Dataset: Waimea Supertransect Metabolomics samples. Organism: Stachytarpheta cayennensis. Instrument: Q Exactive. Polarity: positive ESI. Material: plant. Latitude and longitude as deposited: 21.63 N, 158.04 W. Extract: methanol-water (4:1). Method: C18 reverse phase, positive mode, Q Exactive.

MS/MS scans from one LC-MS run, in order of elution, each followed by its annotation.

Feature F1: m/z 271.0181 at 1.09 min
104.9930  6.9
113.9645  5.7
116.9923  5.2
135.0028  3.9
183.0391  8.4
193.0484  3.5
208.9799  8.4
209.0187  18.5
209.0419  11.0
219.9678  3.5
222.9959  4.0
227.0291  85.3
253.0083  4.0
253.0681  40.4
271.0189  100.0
No confident match or formula.

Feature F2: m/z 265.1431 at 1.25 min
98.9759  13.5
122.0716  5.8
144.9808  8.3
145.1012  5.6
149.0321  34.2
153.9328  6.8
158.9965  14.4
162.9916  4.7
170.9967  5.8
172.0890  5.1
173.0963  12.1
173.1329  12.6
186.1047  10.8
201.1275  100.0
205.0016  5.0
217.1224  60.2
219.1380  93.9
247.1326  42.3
Composition C15H21O4+; not identified further.
Assigned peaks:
- m/z 145.1012 C11H13+
- m/z 173.0963 C12H13O+
- m/z 173.1329 C13H17+
- m/z 186.1047 C13H14O+•
- m/z 201.1275 C14H17O+
- m/z 217.1224 C14H17O2+
- m/z 219.1380 C14H19O2+
- m/z 247.1326 C15H19O3+
